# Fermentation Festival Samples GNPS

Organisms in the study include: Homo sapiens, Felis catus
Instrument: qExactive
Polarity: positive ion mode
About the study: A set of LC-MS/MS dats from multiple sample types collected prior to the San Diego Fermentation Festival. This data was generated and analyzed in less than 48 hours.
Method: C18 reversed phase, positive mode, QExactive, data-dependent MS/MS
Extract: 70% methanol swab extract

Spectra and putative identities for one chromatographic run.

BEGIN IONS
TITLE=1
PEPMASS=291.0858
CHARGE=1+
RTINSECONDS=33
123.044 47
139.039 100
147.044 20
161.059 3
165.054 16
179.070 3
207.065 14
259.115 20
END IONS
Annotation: Main product ions: 207.065 C11H11O4+, 165.054 C9H9O3+, 161.059 C10H9O2+, 147.044 C9H7O2+, 139.039 C7H7O3+, 123.044 C7H7O2+. Level 2: epicatechin | C15H14O6 | [M+H]+ | Oc1cc(O)c2c(c1)OC(c1ccc(O)c(O)c1)C(O)C2 The isomer 3`,4,4`,5,7-Pentahydroxyflavan (Oc1cc(O)c2c(c1)OC(c1ccc(O)c(O)c1)CC2O) fits about as well. (Phenylpropanoids and polyketides > Flavonoids)

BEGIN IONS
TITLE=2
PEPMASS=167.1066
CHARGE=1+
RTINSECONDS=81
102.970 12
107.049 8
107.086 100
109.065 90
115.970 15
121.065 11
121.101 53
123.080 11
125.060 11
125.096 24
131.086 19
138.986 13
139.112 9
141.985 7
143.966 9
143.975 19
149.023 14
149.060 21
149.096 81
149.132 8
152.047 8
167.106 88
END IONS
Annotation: No confident match or formula.

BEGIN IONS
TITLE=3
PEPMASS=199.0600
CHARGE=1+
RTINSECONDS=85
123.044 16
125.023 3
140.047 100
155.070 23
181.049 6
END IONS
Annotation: Losses: H2O (water) to 181.049, CO2 (carbon dioxide) to 155.070, C3H6O2 (methyl acetate or propionic acid) to 125.023. Syringic acid, C9H10O5, [M+H]+, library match (level 2). SMILES COc1cc(C(=O)O)cc(OC)c1O Regioisomers cannot be ruled out by MS2. (Benzene and substituted derivatives)

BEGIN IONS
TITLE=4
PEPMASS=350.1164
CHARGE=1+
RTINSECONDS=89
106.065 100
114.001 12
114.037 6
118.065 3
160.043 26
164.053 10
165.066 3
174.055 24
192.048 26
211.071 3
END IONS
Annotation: Main product ions: 192.048 C10H10NOS+, 106.065 C7H8N+. Level 2: Ampicillin | C16H19N3O4S | [M+H]+ | CC1(C)SC2C(NC(=O)C(N)c3ccccc3)C(=O)N2C1C(=O)O. Compound class: Organoheterocyclic compounds > Lactams.

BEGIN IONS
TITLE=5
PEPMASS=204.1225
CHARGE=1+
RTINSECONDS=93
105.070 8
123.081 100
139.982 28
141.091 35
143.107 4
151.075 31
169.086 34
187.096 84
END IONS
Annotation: No annotation.

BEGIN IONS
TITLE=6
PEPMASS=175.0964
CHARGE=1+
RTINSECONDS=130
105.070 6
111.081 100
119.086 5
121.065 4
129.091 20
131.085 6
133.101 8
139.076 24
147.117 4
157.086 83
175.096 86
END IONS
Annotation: No confident match or formula.

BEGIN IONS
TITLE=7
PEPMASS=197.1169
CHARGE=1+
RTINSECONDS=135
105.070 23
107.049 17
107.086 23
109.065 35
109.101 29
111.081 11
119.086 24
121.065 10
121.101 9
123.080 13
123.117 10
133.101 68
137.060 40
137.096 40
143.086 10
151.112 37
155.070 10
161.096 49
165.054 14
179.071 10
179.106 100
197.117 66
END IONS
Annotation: Assigned ions: 179.106 C11H15O2+, 161.096 C11H13O+, 137.060 C8H9O2+, 133.101 C10H13+. C11H16O3, [M+H]+: Loliolide or an isomer (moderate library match). C1=C2C(C)(C)CC(O)CC2(C)OC1=O. Class: Organoheterocyclic compounds > Benzofurans.

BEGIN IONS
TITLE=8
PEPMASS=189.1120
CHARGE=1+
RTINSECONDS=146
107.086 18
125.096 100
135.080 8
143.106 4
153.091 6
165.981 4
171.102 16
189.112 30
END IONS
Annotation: Fragment formulas: 171.102 C9H15O3+, 135.080 C9H11O+, 125.096 C8H13O+, 107.086 C8H11+. Level 3: C9H16O4 | [M+H]+ | Azelaic acid or isomer | O=C(O)CCCCCCCC(=O)O. Class: Fatty Acyls.

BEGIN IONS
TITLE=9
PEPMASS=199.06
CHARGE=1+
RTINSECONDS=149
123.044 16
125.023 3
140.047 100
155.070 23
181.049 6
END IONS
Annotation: The precursor loses H2O (water) to 181.049, CO2 (carbon dioxide) to 155.070, C3H6O2 (methyl acetate or propionic acid) to 125.023. [M+H]+, C9H10O5, COc1cc(C(=O)O)cc(OC)c1O, Syringic acid [level 2] Isomers are not excluded. Compound class: Benzenoids > Benzene and substituted derivatives.

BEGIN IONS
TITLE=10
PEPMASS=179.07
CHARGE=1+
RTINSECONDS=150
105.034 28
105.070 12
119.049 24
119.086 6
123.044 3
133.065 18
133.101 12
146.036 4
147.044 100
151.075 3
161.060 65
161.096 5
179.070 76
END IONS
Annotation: The precursor loses H2O (water) to 161.060, CH4O (methanol) to 147.044. Characteristic ions: 147.044 coumaroyl acylium. Tentative: Coniferyl aldehyde (C10H10O3, [M+H]+), COc1cc(C=CC=O)ccc1O, or a close isomer. Compound class: Benzenoids / Phenols.

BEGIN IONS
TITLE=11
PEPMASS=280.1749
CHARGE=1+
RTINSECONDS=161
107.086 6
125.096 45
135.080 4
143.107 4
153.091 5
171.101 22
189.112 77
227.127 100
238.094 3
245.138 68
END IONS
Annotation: Fragments: 245.138 C12H21O5+, 227.127 C12H19O4+. C12H22O6, [M+NH4]+: MG 9:1;O2 or an isomer (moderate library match). (monoacylglycerol)

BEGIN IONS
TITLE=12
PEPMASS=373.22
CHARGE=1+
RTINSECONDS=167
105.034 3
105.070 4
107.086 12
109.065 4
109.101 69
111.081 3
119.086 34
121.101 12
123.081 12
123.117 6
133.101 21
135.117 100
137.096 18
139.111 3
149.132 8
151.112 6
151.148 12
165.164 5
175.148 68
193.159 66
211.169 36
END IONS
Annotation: Level 2: 3,5,5-Trimethyl-4-[3-(beta-D-glucopyranosyloxy)butyl]-2-cyclohexene-1-one | C19H32O7 | [M+H]+ | CC1=CC(=O)CC(C)(C)C1CCC(C)OC1OC(CO)C(O)C(O)C1O Ambiguous: CC1=C(CCC(C)OC2OC(CO)C(O)C(O)C2O)C(C)(C)CC(=O)C1 fits too. Class: Fatty Acyls.

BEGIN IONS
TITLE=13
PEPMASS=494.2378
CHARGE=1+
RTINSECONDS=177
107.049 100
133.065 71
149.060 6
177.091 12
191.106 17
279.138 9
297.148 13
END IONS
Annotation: Diagnostic: 107.049 hydroxybenzyl. Neutral formula C25H32O9 ([M+NH4]+); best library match 1,7-bis(4-hydroxyphenyl)-5-[(2R,3R,4S,5S,6R)-3,4,5-trihydroxy-6-(hydroxymethyl)oxan-2-yl]oxyheptan-3-one, SMILES O=C(CCc1ccc(O)cc1)CC(CCc1ccc(O)cc1)OC1OC(CO)C(O)C(O)C1O. Stereochemistry is not determined. Class: Phenylpropanoids and polyketides > Diarylheptanoids.

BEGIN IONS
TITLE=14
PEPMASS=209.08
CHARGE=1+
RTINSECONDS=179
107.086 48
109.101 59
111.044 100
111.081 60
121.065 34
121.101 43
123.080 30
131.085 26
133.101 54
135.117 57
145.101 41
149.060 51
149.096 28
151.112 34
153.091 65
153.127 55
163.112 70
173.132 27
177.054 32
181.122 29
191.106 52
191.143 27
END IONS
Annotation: Fragments: 153.091 C9H13O2+, 111.081 C7H11O+, 111.044 C6H7O2+. [M+H-H2O]+, C11H14O5, COC(=O)C1=COC(O)C2C(CO)=CCC12, Genipin [level 2]. Belongs to Lipids and lipid-like molecules > Prenol lipids.

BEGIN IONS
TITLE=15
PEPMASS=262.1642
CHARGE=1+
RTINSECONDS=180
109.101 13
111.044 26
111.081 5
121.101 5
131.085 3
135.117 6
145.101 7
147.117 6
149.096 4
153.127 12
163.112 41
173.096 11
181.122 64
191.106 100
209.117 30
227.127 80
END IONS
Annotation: Fragments: 227.127 C12H19O4+, 191.106 C12H15O2+, 181.122 C11H17O2+, 163.112 C11H15O+. C12H20O5, [M+NH4]+: 4-Oxododecanedioic acid or an isomer (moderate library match). O=C(O)CCCCCCCC(=O)CCC(=O)O In shorthand, FA 12:2;O3. Belongs to Keto acids and derivatives.

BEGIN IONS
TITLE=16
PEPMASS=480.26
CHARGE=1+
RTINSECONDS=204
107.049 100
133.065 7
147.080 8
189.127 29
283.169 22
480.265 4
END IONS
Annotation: Main product ions: 283.169 C19H23O2+, 189.127 C13H17O+, 147.080 C10H11O+, 133.065 C9H9O+, 107.049 C7H7O+. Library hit: 2-[1,7-bis(4-hydroxyphenyl)heptan-3-yloxy]-6-(hydroxymethyl)oxane-3,4,5-triol; C25H34O8; [M+NH4]+; OCC1OC(OC(CCCCc2ccc(O)cc2)CCc2ccc(O)cc2)C(O)C(O)C1O. Isomers are not excluded. (Phenylpropanoids and polyketides / Diarylheptanoids)

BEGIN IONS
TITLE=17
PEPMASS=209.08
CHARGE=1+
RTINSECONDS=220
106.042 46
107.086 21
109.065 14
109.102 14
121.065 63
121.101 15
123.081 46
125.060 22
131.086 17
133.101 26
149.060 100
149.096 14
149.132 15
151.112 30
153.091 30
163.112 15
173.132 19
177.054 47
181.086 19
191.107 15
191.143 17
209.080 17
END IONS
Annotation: Fragments: 177.054 C10H9O3+, 149.060 C9H9O2+, 123.081 C8H11O+, 121.065 C8H9O+. [M+H-H2O]+ of Genipin (C11H14O5); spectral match. COC(=O)C1=COC(O)C2C(CO)=CCC12 A positional isomer or stereoisomer could give the same spectrum. Compound class: Lipids and lipid-like molecules / Prenol lipids.

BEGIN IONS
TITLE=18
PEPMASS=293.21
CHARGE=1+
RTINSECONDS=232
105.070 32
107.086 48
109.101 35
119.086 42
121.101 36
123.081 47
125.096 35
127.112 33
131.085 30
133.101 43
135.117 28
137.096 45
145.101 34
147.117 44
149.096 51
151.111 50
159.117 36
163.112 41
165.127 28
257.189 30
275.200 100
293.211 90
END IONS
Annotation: Assigned ions: 275.200 C18H27O2+, 149.096 C10H13O+. Level 3: C18H28O3 | [M+H]+ | 8-[3-oxo-2-[(E)-pent-2-enyl]cyclopenten-1-yl]octanoic acid or isomer | C(=O)(O)CCCCCCCC1=C(CC=CCC)C(=O)CC1. Class: Lipids and lipid-like molecules / Fatty Acyls.

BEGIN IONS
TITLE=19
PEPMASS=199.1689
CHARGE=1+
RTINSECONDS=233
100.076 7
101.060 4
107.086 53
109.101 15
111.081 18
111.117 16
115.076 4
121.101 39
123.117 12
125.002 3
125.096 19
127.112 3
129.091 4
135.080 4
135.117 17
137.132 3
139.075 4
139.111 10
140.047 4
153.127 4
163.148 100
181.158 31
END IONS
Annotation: Fragments: 181.158 C12H21O+, 163.148 C12H19+, 125.096 C8H13O+, 107.086 C8H11+. Formula C12H22O2, ion [M+H]+. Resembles gamma-Dodecalactone (CCCCCCCCC1CCC(=O)O1) but not peak for peak; possibly an isomer. Belongs to Organoheterocyclic compounds / Lactones.

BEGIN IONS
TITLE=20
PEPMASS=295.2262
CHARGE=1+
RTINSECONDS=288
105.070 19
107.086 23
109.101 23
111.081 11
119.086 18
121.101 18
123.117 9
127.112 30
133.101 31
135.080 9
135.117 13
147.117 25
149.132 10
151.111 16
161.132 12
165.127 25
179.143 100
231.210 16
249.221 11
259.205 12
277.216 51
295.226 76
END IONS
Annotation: [M+H]+ of C18H30O3. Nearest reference: FA 18:3;O; the fit is partial. Compound class: fatty acid.

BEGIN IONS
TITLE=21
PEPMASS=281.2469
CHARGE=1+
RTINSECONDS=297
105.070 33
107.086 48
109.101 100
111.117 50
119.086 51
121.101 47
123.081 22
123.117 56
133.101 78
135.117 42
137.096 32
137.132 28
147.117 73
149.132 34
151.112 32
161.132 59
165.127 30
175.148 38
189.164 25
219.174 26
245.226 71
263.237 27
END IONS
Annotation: The precursor loses H4O2 (two waters) to 245.226. Tentative: FA 18:2 (C18H32O2, [M+H]+). The chain is known only by its carbons and double bonds. Class: fatty acid.

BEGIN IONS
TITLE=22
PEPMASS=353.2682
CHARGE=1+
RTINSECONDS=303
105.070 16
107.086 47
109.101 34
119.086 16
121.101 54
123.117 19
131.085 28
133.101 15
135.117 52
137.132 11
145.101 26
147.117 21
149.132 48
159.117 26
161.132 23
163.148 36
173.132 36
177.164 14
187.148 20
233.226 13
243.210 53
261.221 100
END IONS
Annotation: Fragment formulas: 261.221 C18H29O+, 243.210 C18H27+, 173.132 C13H17+, 149.132 C11H17+, 135.117 C10H15+, 107.086 C8H11+. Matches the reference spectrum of MG 18:3: C21H36O4, ion [M+H]+. The chain is known only by its carbons and double bonds. Class: monoacylglycerol.

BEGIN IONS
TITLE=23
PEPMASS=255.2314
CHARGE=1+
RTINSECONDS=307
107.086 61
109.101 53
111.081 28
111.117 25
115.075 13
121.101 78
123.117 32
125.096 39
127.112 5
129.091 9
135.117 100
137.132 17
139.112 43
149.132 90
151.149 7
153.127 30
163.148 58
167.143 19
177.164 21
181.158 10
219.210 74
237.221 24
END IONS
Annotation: Main product ions: 139.112 C9H15O+, 135.117 C10H15+, 109.101 C8H13+, 107.086 C8H11+. Tentative: FA 16:1 (C16H30O2, [M+H]+). The chain is known only by its carbons and double bonds. Compound class: fatty acid.

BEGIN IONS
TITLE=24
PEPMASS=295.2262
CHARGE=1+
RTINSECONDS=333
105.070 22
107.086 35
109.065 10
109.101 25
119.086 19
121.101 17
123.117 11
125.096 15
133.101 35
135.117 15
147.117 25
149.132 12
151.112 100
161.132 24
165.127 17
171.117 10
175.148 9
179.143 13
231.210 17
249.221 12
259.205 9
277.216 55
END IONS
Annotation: The precursor loses H2O (water) to 277.216. [M+H]+ of C18H30O3. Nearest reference: FA 18:3;O; the fit is partial. Only the carbons, unsaturation and extra oxygens of the chain are known. (fatty acid)

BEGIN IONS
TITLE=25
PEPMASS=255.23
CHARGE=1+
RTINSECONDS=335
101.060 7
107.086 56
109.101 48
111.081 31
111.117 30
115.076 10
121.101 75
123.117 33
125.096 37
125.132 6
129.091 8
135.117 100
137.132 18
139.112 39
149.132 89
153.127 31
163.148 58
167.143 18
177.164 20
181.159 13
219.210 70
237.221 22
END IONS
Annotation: Fragments: 139.112 C9H15O+, 135.117 C10H15+, 109.101 C8H13+, 107.086 C8H11+. Level 3: C16H30O2 | [M+H]+ | FA 16:1 or isomer. The chain is known only by its carbons and double bonds. (fatty acid)
